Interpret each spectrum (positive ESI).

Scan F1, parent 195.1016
57.0697:100 (C4H9+)
71.9291:7
71.9400:12
79.0540:13 (C6H7+)
85.0648:4 (C5H9O+)
89.0593:7
91.0537:4 (C7H7+)
95.0488:4 (C6H7O+)
107.0492:5 (C7H7O+)
109.0645:5 (C7H9O+)
111.0438:9 (C6H7O2+)
135.0804:4 (C9H11O+)
136.0471:8
167.0704:6 (C9H11O3+)
Annotation?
Ion C11H15O3+, likely [M+H]+ of C11H14O3; structure open. (p = 0.96). It comes off at 8.6 min.

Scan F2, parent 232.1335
55.0540:17 (C4H7+)
70.0648:8 (C4H8N+)
72.0804:3
98.0598:20 (C5H8NO+)
121.0646:12 (C8H9O+)
133.0646:34 (C9H9O+)
161.0596:100 (C10H9O2+)
163.0652:4
Which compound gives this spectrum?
Ion C14H18NO2+, likely [M+H]+ of C14H17NO2; structure open. (p = 0.98). It comes off at 8.6 min.
Possible structures for C14H17NO2 [M+H]+ (probability): Piperlotine A, COc1ccc(C=CC(=O)N2CCCC2)cc1, p=30%; Pyrrolidine, 1-(m-methoxycinnamoyl)-, COc1cccc(C=CC(=O)N2CCCC2)c1, p=29%; other, p=41%

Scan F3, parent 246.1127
86.0598:100 (C4H8NO+)
86.0962:52
121.0646:85 (C8H9O+)
161.0597:6 (C10H9O2+)
What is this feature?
The ion is C14H16NO3+. (p = 0.97). It comes off at 8.6 min.

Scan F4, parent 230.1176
55.0540:17 (C4H7+)
70.0648:8 (C4H8N+)
72.0805:4
98.0598:19 (C5H8NO+)
121.0646:11 (C8H9O+)
133.0646:30 (C9H9O+)
161.0596:100 (C10H9O2+)
163.0653:4
Which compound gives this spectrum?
The ion is C14H16NO2+. (p = 1.00). It comes off at 8.6 min.

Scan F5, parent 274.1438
82.0286:4 (C4H4NO+)
82.0650:5 (C5H8N+)
110.0599:12 (C6H8NO+)
148.0518:4
163.0752:19 (C10H11O2+)
191.0701:100 (C11H11O3+)
Identity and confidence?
Ion C16H20NO3+, likely [M+H]+ of C16H19NO3; structure open. (p = 0.98). It comes off at 8.6 min.
Possible structures for C16H19NO3 [M+H]+ (probability): COc1ccc(C=CC(=O)N2CC=CCC2)cc1OC (in silico), p=19%; other, p=81%

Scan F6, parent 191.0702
79.0539:47 (C6H7+)
91.0539:61 (C7H7+)
95.0489:23 (C6H7O+)
103.0539:67 (C8H7+)
105.0332:35 (C7H5O+)
105.0696:37 (C8H9+)
118.0412:28 (C8H6O+•)
119.0490:85 (C8H7O+)
120.0567:44 (C8H8O+•)
132.0568:88 (C9H8O+•)
133.0283:53 (C8H5O2+)
133.0647:19 (C9H9O+)
148.0519:100 (C9H8O2+•)
163.0754:92 (C10H11O2+)
What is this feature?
The ion is C11H11O3+. Class: Cinnamic acids and derivatives. Possibly formed in the source. (p = 1.00). It comes off at 8.6 min.

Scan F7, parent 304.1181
133.0645:20 (C9H9O+)
161.0596:100 (C10H9O2+)
180.8882:6
208.8834:10
226.8940:17
Best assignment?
The ion is C16H18NO5+. Class: Cinnamic acids and derivatives. (p = 0.96). It comes off at 8.7 min.

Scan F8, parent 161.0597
55.0177:4
66.0462:8
77.0383:5 (C6H5+)
79.0540:85 (C6H7+)
89.0383:4 (C7H5+)
90.0462:36 (C7H6+•)
91.0540:6 (C7H7+)
95.0489:41 (C6H7O+)
102.0462:4
103.0540:63 (C8H7+)
105.0696:26 (C8H9+)
118.0412:76 (C8H6O+•)
133.0647:100 (C9H9O+)
161.0598:5 (C10H9O2+ (precursor))
Identity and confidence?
The ion is C10H9O2+. (p = 0.99). It comes off at 8.7 min.

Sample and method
Organism or sample type: Piper
MS platform: Orbitrap ID-X
Preparation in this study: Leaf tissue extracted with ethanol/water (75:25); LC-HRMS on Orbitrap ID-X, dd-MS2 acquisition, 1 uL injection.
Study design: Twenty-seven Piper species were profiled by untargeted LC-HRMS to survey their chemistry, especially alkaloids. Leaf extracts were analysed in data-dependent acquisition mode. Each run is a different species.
Extract: ethanol/water 75:25
Method: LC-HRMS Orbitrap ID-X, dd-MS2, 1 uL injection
Material: leaf
Data set: Piper Plants LC-HRMS Screening
